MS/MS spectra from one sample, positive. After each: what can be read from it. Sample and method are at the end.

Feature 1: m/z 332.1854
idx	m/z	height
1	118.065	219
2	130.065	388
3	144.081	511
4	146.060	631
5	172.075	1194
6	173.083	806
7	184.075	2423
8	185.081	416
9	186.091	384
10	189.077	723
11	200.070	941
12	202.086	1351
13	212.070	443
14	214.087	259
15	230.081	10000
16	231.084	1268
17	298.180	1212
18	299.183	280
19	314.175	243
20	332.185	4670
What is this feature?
Ion formula C19H26NO4+; adduct and structure open. Likely class: Quinolines and derivatives. Observed at 531 s.
Assigned peaks: 144.081: C10H10N+; 146.060: C9H8NO+; 172.075: C11H10NO+; 184.075: C12H10NO+; 200.070: C12H10NO2+; 202.086: C12H12NO2+; 230.081: C13H12NO3+; 332.185: C19H26NO4+ (precursor)

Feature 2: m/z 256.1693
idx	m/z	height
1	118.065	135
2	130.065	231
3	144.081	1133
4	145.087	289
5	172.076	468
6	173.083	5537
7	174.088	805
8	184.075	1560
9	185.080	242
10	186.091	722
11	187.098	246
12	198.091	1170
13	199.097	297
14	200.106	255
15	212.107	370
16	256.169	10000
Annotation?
Ion formula C17H22NO+; adduct and structure open. Likely class: Quinolines and derivatives. Observed at 534 s.
Assigned peaks: 130.065: C9H8N+; 144.081: C10H10N+; 172.076: C11H10NO+ loss of C6H12; 173.083: C11H11NO+•; 184.075: C12H10NO+ loss of C5H12; 186.091: C12H12NO+ loss of C5H10; 198.091: C13H12NO+ loss of C4H10; 200.106: C13H14NO+ loss of C4H8; 212.107: C14H14NO+ loss of C3H8; 256.169: C17H22NO+ (precursor)

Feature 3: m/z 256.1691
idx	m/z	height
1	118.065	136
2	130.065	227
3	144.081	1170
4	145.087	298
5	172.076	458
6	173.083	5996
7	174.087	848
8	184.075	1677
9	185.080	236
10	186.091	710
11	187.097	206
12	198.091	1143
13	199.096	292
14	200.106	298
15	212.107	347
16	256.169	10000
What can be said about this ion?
Ion formula C17H22NO+; adduct and structure open. Likely class: Quinolines and derivatives. Observed at 535 s.
Assigned peaks: 144.081: C10H10N+; 172.076: C11H10NO+ loss of C6H12; 173.083: C11H11NO+•; 184.075: C12H10NO+ loss of C5H12; 186.091: C12H12NO+ loss of C5H10; 198.091: C13H12NO+ loss of C4H10; 200.106: C13H14NO+ loss of C4H8; 212.107: C14H14NO+ loss of C3H8; 256.169: C17H22NO+ (precursor)

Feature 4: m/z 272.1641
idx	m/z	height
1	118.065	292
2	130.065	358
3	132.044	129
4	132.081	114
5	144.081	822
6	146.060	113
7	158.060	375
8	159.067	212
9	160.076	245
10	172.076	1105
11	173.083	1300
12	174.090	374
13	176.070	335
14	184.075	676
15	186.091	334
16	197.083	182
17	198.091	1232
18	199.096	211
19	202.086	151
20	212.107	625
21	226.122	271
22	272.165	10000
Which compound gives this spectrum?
[M+H]+, C17H21NO2, CCCCC=CCc1c(C)c(O)c2ccccc2[n+]1[O-], HMHQ-N-oxide:db [level 2]. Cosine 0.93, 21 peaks. Observed at 535 s.
Assigned peaks: 118.065: C8H8N+; 130.065: C9H8N+; 132.044: C8H6NO+; 132.081: C9H10N+; 144.081: C10H10N+; 146.060: C9H8NO+; 158.060: C10H8NO+; 160.076: C10H10NO+; 172.076: C11H10NO+; 173.083: C11H11NO+•; 176.070: C10H10NO2+ loss of C7H12; 184.075: C12H10NO+ loss of C5H12O; 186.091: C12H12NO+ loss of C5H10O; 197.083: C13H11NO+•; 198.091: C13H12NO+ loss of C4H10O; 202.086: C12H12NO2+ loss of C5H10; 212.107: C14H14NO+ loss of C3H8O; 226.122: C15H16NO+ loss of C2H6O; 272.165: C17H22NO2+ (precursor)

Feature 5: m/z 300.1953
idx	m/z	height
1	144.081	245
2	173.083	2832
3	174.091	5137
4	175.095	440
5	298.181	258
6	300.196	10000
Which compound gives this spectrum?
C19H26NO2+; most likely C19H25NO2 as [M+H]+. No structure assigned. Likely class: Quinolines and derivatives. Observed at 535 s.
Assigned peaks: 144.081: C10H10N+; 173.083: C11H11NO+•; 174.091: C11H12NO+; 300.196: C19H26NO2+ (precursor)
Structure candidates for C19H25NO2 [M+H]+, most likely first: 1-methyl-2-(2-oxononyl)quinolin-4-one, CCCCCCCC(=O)Cc1cc(=O)c2ccccc2n1C, p=11%; 1-methyl-2-(8-oxononyl)quinolin-4-one, CC(=O)CCCCCCCc1cc(=O)c2ccccc2n1C, p=11%; 1-hydroxy-3-methyl-2-[(E)-non-2-enyl]quinolin-4-one, CCCCCCC=CCc1c(C)c(=O)c2ccccc2n1O, p=10%; CCCCCCC1OC1Cc1[nH]c2ccccc2c(=O)c1C (in silico), p=3%; something else, p=65%

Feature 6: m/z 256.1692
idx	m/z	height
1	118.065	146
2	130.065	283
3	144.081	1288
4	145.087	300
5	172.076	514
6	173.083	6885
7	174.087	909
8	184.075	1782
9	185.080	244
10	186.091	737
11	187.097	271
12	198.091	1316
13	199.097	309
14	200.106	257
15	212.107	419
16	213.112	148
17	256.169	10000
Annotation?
Ion formula C17H22NO+; adduct and structure open. Likely class: Quinolines and derivatives. Observed at 537 s.
Assigned peaks: 130.065: C9H8N+; 144.081: C10H10N+; 172.076: C11H10NO+ loss of C6H12; 173.083: C11H11NO+•; 184.075: C12H10NO+ loss of C5H12; 186.091: C12H12NO+ loss of C5H10; 198.091: C13H12NO+ loss of C4H10; 212.107: C14H14NO+ loss of C3H8; 256.169: C17H22NO+ (precursor)

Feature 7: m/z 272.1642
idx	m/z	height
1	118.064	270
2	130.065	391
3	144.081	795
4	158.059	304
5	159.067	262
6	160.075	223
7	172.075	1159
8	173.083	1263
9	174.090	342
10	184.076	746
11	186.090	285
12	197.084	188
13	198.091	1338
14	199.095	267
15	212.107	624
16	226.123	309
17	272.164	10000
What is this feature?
[M+H]+ of HMHQ-N-oxide:db (C17H21NO2); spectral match. CCCCC=CCc1c(C)c(O)c2ccccc2[n+]1[O-]. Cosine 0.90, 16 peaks. Observed at 537 s.
Assigned peaks: 118.064: C8H8N+; 130.065: C9H8N+; 144.081: C10H10N+; 159.067: C10H9NO+•; 160.075: C10H10NO+; 172.075: C11H10NO+; 173.083: C11H11NO+•; 174.090: C11H12NO+ loss of C6H10O; 184.076: C12H10NO+ loss of C5H12O; 186.090: C12H12NO+ loss of C5H10O; 198.091: C13H12NO+ loss of C4H10O; 212.107: C14H14NO+ loss of C3H8O; 226.123: C15H16NO+ loss of C2H6O; 272.164: C17H22NO2+ (precursor)

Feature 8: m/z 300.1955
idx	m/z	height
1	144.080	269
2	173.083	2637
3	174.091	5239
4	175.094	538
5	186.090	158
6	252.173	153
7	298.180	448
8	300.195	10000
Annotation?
C19H26NO2+; most likely C19H25NO2 as [M+H]+. No structure assigned. Likely class: Quinolines and derivatives. Observed at 537 s.
Assigned peaks: 144.080: C10H10N+; 173.083: C11H11NO+•; 174.091: C11H12NO+; 300.195: C19H26NO2+ (precursor)
Structure candidates for C19H25NO2 [M+H]+, most likely first: 1-methyl-2-(2-oxononyl)quinolin-4-one, CCCCCCCC(=O)Cc1cc(=O)c2ccccc2n1C, p=11%; 1-methyl-2-(8-oxononyl)quinolin-4-one, CC(=O)CCCCCCCc1cc(=O)c2ccccc2n1C, p=11%; 1-hydroxy-3-methyl-2-[(E)-non-2-enyl]quinolin-4-one, CCCCCCC=CCc1c(C)c(=O)c2ccccc2n1O, p=10%; CCCCCCC1OC1Cc1[nH]c2ccccc2c(=O)c1C (in silico), p=3%; something else, p=65%

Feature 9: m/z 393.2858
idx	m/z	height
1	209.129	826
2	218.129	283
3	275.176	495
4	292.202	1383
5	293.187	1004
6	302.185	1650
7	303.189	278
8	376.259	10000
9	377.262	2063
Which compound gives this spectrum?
C21H37N4O3+; most likely C21H33N3O3 as [M+NH4]+. No structure assigned. Likely class: Benzene and substituted derivatives. Observed at 537 s.
Assigned peaks: 209.129: C11H17N2O2+; 275.176: C16H23N2O2+; 292.202: C16H26N3O2+; 293.187: C16H25N2O3+; 376.259: C21H34N3O3+ loss of NH3
Structure candidates for C21H33N3O3 [M+NH4]+, most likely first: CC(C)(C)C(=O)Nc1cc(NC(=O)C(C)(C)C)cc(NC(=O)C(C)(C)C)c1, p=52%; N-[3,5-bis(2-methylbutanoylamino)phenyl]-2-methylbutanamide, CCC(C)C(=O)Nc1cc(NC(=O)C(C)CC)cc(NC(=O)C(C)CC)c1, p=5%; something else, p=43%

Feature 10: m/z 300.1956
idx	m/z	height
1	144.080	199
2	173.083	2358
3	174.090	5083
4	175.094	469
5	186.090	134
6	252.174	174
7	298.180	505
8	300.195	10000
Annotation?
C19H26NO2+; most likely C19H25NO2 as [M+H]+. No structure assigned. Likely class: Quinolines and derivatives. Observed at 538 s.
Assigned peaks: 173.083: C11H11NO+•; 174.090: C11H12NO+; 300.195: C19H26NO2+ (precursor)
Structure candidates for C19H25NO2 [M+H]+, most likely first: CCCCCCC=CCc1c(C)c(O)c2ccccc2[n+]1[O-], p=15%; 2-[(E)-1-hydroxynon-2-enyl]-3-methyl-1H-quinolin-4-one, CCCCCCC=CC(O)c1[nH]c2ccccc2c(=O)c1C, p=6%; CCCCCCC1OC1Cc1[nH]c2ccccc2c(=O)c1C (in silico), p=3%; CCCCCCCC(=O)Cc1[nH]c2ccccc2c(=O)c1C (in silico), p=3%; something else, p=73%

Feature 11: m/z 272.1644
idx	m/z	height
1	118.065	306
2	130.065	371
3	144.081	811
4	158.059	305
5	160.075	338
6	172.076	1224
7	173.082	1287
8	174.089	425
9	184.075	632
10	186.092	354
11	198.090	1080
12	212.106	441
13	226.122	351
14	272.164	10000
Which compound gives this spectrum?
Level 2: HMHQ-N-oxide:db | C17H21NO2 | [M+H]+ | CCCCC=CCc1c(C)c(O)c2ccccc2[n+]1[O-]. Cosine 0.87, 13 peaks. Observed at 538 s.
Assigned peaks: 118.065: C8H8N+; 130.065: C9H8N+; 144.081: C10H10N+; 158.059: C10H8NO+; 160.075: C10H10NO+; 172.076: C11H10NO+; 173.082: C11H11NO+•; 184.075: C12H10NO+ loss of C5H12O; 186.092: C12H12NO+ loss of C5H10O; 198.090: C13H12NO+ loss of C4H10O; 212.106: C14H14NO+ loss of C3H8O; 226.122: C15H16NO+ loss of C2H6O; 272.164: C17H22NO2+ (precursor)

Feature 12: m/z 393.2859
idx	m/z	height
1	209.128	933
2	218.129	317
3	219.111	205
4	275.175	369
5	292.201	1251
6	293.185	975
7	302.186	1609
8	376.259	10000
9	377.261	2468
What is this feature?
C21H37N4O3+; most likely C21H33N3O3 as [M+NH4]+. No structure assigned. Likely class: Benzene and substituted derivatives. Observed at 538 s.
Assigned peaks: 209.128: C11H17N2O2+; 292.201: C16H26N3O2+; 293.185: C16H25N2O3+; 376.259: C21H34N3O3+ loss of NH3
Structure candidates for C21H33N3O3 [M+NH4]+, most likely first: CC(C)(C)C(=O)Nc1cc(NC(=O)C(C)(C)C)cc(NC(=O)C(C)(C)C)c1, p=52%; N-[3,5-bis(2-methylbutanoylamino)phenyl]-2-methylbutanamide, CCC(C)C(=O)Nc1cc(NC(=O)C(C)CC)cc(NC(=O)C(C)CC)c1, p=5%; something else, p=43%

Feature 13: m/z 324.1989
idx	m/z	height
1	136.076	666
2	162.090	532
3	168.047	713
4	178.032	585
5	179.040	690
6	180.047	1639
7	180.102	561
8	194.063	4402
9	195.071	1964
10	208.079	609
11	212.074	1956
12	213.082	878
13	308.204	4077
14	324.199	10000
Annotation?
Best ion formula, uncertain: C18H30NO2S+. Observed at 541 s.
Assigned peaks: 136.076: C8H10NO+; 162.090: C10H12NO+; 168.047: C8H10NOS+; 178.032: C9H8NOS+; 179.040: C9H9NOS+•; 180.047: C9H10NOS+; 180.102: C10H14NO2+; 194.063: C10H12NOS+; 195.071: C10H13NOS+•; 208.079: C11H14NOS+; 212.074: C10H14NO2S+; 213.082: C10H15NO2S+•; 324.199: C18H30NO2S+ (precursor)

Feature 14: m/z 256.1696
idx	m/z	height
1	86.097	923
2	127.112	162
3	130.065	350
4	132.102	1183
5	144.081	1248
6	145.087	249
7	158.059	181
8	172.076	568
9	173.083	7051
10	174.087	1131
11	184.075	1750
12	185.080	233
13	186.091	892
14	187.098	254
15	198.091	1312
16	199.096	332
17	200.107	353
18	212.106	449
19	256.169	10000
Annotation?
Ion formula C17H22NO+; adduct and structure open. Likely class: Quinolines and derivatives. Observed at 542 s.
Assigned peaks: 86.097: C5H12N+; 130.065: C9H8N+; 144.081: C10H10N+; 172.076: C11H10NO+ loss of C6H12; 173.083: C11H11NO+•; 184.075: C12H10NO+ loss of C5H12; 186.091: C12H12NO+ loss of C5H10; 198.091: C13H12NO+ loss of C4H10; 200.107: C13H14NO+ loss of C4H8; 212.106: C14H14NO+ loss of C3H8; 256.169: C17H22NO+ (precursor)

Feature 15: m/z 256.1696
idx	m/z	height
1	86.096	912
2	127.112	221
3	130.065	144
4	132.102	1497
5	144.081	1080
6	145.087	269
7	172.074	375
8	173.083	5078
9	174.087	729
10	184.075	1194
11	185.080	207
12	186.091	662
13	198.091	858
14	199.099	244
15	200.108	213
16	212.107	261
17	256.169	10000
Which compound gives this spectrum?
Ion formula C17H22NO+; adduct and structure open. Likely class: Quinolines and derivatives. Observed at 544 s.
Assigned peaks: 86.096: C5H12N+; 127.112: C8H15O+; 144.081: C10H10N+; 173.083: C11H11NO+•; 184.075: C12H10NO+ loss of C5H12; 186.091: C12H12NO+ loss of C5H10; 198.091: C13H12NO+ loss of C4H10; 212.107: C14H14NO+ loss of C3H8; 256.169: C17H22NO+ (precursor)

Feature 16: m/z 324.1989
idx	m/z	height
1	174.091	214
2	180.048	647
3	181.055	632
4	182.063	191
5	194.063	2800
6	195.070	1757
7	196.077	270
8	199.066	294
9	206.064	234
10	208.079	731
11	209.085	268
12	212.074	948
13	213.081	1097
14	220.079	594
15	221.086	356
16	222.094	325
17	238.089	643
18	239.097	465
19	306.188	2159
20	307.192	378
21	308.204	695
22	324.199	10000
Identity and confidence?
Best ion formula, uncertain: C18H30NO2S+. Observed at 545 s.
Assigned peaks: 174.091: C11H12NO+; 180.048: C9H10NOS+; 181.055: C9H11NOS+•; 182.063: C9H12NOS+; 194.063: C10H12NOS+; 195.070: C10H13NOS+•; 199.066: C9H13NO2S+•; 208.079: C11H14NOS+; 212.074: C10H14NO2S+; 213.081: C10H15NO2S+•; 221.086: C12H15NOS+•; 222.094: C12H16NOS+; 238.089: C12H16NO2S+ loss of C6H14; 239.097: C12H17NO2S+•; 306.188: C18H28NOS+ loss of H2O; 324.199: C18H30NO2S+ (precursor)

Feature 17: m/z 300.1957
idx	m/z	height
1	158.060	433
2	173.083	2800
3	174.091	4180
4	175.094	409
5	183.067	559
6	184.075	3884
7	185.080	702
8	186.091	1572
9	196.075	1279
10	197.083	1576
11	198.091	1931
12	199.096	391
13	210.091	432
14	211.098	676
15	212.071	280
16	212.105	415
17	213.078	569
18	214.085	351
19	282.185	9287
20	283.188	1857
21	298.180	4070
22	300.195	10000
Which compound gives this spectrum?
Ion C19H26NO2+; neutral C19H25NO2, RDBE 8; structure open. Observed at 545 s.
Assigned peaks: 158.060: C10H8NO+; 173.083: C11H11NO+•; 174.091: C11H12NO+; 184.075: C12H10NO+; 186.091: C12H12NO+; 197.083: C13H11NO+•; 198.091: C13H12NO+; 282.185: C19H24NO+ loss of H2O; 300.195: C19H26NO2+ (precursor)

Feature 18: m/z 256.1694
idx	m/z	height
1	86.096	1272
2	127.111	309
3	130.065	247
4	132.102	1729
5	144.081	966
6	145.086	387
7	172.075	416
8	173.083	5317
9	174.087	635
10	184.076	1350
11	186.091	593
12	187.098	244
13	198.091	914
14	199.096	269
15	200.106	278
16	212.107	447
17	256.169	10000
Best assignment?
Ion formula C17H22NO+; adduct and structure open. Likely class: Quinolines and derivatives. Observed at 545 s.
Assigned peaks: 86.096: C5H12N+; 127.111: C8H15O+; 130.065: C9H8N+; 144.081: C10H10N+; 172.075: C11H10NO+ loss of C6H12; 173.083: C11H11NO+•; 184.076: C12H10NO+ loss of C5H12; 186.091: C12H12NO+ loss of C5H10; 198.091: C13H12NO+ loss of C4H10; 200.106: C13H14NO+ loss of C4H8; 212.107: C14H14NO+ loss of C3H8; 256.169: C17H22NO+ (precursor)

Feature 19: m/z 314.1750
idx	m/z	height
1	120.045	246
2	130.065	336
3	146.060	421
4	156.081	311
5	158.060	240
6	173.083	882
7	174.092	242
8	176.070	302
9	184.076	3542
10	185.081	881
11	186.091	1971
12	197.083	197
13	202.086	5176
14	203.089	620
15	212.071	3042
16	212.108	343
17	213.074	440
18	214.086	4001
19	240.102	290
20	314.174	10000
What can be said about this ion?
Formula only (level 4): ion C19H24NO3+; adduct uncertain. Observed at 549 s.
Assigned peaks: 120.045: C7H6NO+; 130.065: C9H8N+; 146.060: C9H8NO+; 156.081: C11H10N+; 158.060: C10H8NO+; 173.083: C11H11NO+•; 174.092: C11H12NO+; 176.070: C10H10NO2+; 184.076: C12H10NO+; 186.091: C12H12NO+; 202.086: C12H12NO2+; 212.071: C13H10NO2+; 214.086: C13H12NO2+; 240.102: C15H14NO2+ loss of C4H10O; 314.174: C19H24NO3+ (precursor)

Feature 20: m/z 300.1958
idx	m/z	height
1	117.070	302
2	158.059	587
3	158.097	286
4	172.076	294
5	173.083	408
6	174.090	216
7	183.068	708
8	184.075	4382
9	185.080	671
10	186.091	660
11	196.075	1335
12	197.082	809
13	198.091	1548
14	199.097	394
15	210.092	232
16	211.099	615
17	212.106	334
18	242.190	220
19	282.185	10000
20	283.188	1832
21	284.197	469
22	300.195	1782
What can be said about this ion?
Ion C19H26NO2+; neutral C19H25NO2, RDBE 8; structure open. Observed at 551 s.
Assigned peaks: 158.059: C10H8NO+; 184.075: C12H10NO+; 186.091: C12H12NO+; 198.091: C13H12NO+; 282.185: C19H24NO+ loss of H2O; 300.195: C19H26NO2+ (precursor)

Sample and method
Source: Burkholderia
Acquired on: impact
Medium: LB
Strain: Burkholderia multivorans CF-1
Extract: ethyl acetate
Time: 48 h
Title: Burkholderia trimethoprim LB
Keywords: Burkholderia, Trimethoprim
